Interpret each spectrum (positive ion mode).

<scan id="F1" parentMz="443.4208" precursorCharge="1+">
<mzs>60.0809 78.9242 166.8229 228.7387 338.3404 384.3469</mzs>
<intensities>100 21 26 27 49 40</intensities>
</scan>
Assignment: Ion formula C26H55N2O3+; adduct and structure open. Retention time: 304 s. CE 21.

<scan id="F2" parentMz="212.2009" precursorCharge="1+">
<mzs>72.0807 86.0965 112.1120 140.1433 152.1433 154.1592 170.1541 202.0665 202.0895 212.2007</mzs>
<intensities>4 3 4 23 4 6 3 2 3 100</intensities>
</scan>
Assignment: Ion formula C13H26NO+; adduct and structure open. Retention time: 334 s. CE 21.

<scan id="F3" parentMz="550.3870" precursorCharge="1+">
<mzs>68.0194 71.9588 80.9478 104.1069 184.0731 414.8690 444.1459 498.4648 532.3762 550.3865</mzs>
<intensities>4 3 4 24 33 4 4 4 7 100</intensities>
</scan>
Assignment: LPC 20:1, C28H56NO7P, [M+H]+; lysophosphatidylcholine by its class-specific fragments. Retention time: 322 s. CE 21.

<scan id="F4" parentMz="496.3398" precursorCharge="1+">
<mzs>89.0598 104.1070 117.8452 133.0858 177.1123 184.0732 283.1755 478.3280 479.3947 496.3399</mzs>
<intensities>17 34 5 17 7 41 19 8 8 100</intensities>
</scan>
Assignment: [M+H]+ of LPC 16:0, C24H50NO7P (rule-based lipid annotation). The spectrum gives chain length, not branching or attachment site. Retention time: 305 s. CE 21.

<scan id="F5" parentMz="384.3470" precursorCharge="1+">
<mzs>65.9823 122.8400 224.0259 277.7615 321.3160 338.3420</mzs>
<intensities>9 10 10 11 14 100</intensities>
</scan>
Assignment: Ion formula C23H46NO3+; adduct and structure open. Retention time: 320 s. CE 21.

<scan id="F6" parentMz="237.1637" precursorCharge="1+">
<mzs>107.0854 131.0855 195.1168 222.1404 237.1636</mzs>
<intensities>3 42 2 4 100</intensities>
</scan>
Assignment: Ion formula C18H21+; adduct and structure open. Retention time: 307 s. CE 21.

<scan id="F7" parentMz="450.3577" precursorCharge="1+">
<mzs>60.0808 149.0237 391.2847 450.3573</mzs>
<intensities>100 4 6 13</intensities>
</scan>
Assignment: Ion formula C27H48NO4+; adduct and structure open. Retention time: 331 s. CE 21.

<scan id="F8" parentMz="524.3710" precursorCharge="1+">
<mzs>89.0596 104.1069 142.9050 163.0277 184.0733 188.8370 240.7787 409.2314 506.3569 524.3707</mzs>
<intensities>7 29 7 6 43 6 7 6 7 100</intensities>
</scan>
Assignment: LPC 18:0, C26H54NO7P, [M+H]+; lysophosphatidylcholine by its class-specific fragments. Branching and the place of the chain on the backbone are not determined. Retention time: 332 s. CE 21.

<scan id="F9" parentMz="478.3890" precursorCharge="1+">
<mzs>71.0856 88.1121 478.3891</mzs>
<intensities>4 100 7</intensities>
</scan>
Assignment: Ion formula probably C29H52NO4+. Retention time: 318 s. CE 21.

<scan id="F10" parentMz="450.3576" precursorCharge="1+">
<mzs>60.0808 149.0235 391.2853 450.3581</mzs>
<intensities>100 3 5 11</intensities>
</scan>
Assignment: Ion formula C27H48NO4+; adduct and structure open. Retention time: 322 s. CE 21.

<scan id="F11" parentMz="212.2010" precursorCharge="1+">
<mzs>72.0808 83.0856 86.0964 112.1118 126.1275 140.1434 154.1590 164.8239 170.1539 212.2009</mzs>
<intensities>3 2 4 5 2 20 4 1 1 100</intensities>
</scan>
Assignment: Ion formula C13H26NO+; adduct and structure open. Retention time: 315 s. CE 21.

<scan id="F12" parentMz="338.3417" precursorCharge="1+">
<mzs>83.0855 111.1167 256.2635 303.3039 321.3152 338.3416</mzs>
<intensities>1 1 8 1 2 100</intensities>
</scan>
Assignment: Ion formula C22H44NO+; adduct and structure open. Retention time: 336 s. CE 21.

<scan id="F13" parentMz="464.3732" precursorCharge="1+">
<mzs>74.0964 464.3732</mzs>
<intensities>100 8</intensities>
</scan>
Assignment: Ion formula probably C28H50NO4+. Retention time: 310 s. CE 21.

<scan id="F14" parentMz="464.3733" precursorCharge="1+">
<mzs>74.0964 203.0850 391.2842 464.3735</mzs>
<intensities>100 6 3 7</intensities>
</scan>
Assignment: Ion formula probably C28H50NO4+. Retention time: 336 s. CE 21.

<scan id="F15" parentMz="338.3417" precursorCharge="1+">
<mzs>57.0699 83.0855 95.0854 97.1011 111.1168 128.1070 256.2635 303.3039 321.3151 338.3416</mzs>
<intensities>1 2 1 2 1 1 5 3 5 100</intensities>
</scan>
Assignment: Ion formula C22H44NO+; adduct and structure open. Retention time: 327 s. CE 21.

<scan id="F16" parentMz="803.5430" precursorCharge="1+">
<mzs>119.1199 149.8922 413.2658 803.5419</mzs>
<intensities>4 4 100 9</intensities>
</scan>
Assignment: Ion formula C48H76NaO8+; adduct and structure open. Class: Steroids and steroid derivatives. Retention time: 312 s. CE 21.

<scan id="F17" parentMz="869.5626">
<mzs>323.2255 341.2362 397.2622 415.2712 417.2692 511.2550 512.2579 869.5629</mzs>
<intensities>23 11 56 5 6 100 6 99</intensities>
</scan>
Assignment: No annotation. Retention time: 339 s. CE 21.

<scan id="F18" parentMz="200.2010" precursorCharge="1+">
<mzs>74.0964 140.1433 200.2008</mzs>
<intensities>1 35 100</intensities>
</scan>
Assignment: Likely formula C12H25NO ([M+H]+, ion C12H26NO+). Retention time: 313 s. CE 21.

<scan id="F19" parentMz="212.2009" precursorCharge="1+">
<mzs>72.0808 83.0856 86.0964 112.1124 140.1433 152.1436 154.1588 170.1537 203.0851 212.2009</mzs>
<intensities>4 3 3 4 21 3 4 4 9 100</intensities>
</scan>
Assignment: Ion formula C13H26NO+; adduct and structure open. Retention time: 307 s. CE 21.

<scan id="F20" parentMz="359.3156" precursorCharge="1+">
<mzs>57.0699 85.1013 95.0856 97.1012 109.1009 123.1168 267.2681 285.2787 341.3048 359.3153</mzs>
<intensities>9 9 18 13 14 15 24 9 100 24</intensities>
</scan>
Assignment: Ion formula C21H43O4+; adduct and structure open. Class: Glycerolipids. Retention time: 334 s. CE 21.

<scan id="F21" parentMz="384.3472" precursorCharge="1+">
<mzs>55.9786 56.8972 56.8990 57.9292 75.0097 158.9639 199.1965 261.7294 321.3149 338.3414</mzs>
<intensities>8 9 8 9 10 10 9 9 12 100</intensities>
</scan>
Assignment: Ion formula C23H46NO3+; adduct and structure open. Retention time: 311 s. CE 21.

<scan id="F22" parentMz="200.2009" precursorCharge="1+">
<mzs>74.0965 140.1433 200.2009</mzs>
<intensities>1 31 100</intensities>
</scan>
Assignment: Ion formula C12H26NO+; adduct and structure open. Retention time: 332 s. CE 21.

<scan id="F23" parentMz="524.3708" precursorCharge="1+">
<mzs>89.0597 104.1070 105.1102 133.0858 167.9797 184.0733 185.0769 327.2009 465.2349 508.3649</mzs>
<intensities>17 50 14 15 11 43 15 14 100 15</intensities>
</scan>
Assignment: Lipid: LPC 18:0 (C26H54NO7P, [M+H]+). Branching and the place of the chain on the backbone are not determined. Retention time: 310 s. CE 21.

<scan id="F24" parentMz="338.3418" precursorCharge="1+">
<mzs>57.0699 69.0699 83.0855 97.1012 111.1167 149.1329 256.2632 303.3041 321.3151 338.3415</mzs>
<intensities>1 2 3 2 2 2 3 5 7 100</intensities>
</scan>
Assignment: Ion formula C22H44NO+; adduct and structure open. Class: Fatty Acyls. Retention time: 319 s. CE 21.

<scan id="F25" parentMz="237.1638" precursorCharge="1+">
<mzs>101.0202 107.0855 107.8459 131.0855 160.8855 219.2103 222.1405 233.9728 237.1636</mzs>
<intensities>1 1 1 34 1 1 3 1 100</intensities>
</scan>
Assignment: Ion formula C18H21+; adduct and structure open. Retention time: 334 s. CE 21.
Possible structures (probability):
  1,1-bis(3,5-dimethylphenyl)ethanol, Cc1cc(C)cc(C(C)(O)c2cc(C)cc(C)c2)c1 as [M+H-H2O]+ (8%)
  4-[1-(3,4-dimethylphenyl)ethenyl]-1,2-dimethylbenzene, C=C(c1ccc(C)c(C)c1)c1ccc(C)c(C)c1 as [M+H]+ (5%)
  1-[1-(3,5-dimethylphenyl)ethenyl]-3,5-dimethylbenzene, C=C(c1cc(C)cc(C)c1)c1cc(C)cc(C)c1 as [M+H]+ (4%)
  1,1-bis(2,5-dimethylphenyl)ethanol, Cc1ccc(C)c(C(C)(O)c2cc(C)ccc2C)c1 as [M+H-H2O]+ (3%)
  none of these (80%)

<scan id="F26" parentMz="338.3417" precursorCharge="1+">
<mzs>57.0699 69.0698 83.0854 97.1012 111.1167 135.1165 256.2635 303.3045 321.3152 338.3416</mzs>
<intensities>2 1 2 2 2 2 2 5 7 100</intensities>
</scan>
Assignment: Ion formula C22H44NO+; adduct and structure open. Class: Fatty Acyls. Retention time: 310 s. CE 21.

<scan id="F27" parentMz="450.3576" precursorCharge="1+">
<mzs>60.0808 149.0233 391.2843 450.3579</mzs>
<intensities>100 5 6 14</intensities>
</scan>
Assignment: Ion formula C27H48NO4+; adduct and structure open. Retention time: 314 s. CE 21.

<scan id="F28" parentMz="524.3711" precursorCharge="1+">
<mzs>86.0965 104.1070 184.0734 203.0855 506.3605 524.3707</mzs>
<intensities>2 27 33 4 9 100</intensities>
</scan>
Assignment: LPC 18:0, C26H54NO7P, [M+H]+; lysophosphatidylcholine by its class-specific fragments. Retention time: 319 s. CE 21.

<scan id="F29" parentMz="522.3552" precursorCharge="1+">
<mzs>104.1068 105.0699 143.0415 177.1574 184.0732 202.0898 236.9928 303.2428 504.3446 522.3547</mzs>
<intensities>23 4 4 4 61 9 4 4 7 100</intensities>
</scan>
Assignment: Lipid: LPC 18:1 (C26H52NO7P, [M+H]+). Double-bond position and branching are not determined. Retention time: 307 s. CE 21.

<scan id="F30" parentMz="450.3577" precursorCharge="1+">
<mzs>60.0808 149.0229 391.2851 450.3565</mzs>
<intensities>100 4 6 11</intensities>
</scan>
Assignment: Ion formula C27H48NO4+; adduct and structure open. Retention time: 305 s. CE 21.

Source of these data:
Source: Homo sapiens; human cytomegalovirus
Instrument: Thermo Orbitrap Exploris 240
Study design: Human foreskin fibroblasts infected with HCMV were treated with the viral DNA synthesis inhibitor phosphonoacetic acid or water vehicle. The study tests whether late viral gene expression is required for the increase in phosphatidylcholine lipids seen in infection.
Time: 72 hours post infection
Treatment: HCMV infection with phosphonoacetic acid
Method: positive mode, reversed phase C18
Strain: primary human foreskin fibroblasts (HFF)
Material: cultured primary fibroblast cells
Dose: 100 ug/mL
Dataset: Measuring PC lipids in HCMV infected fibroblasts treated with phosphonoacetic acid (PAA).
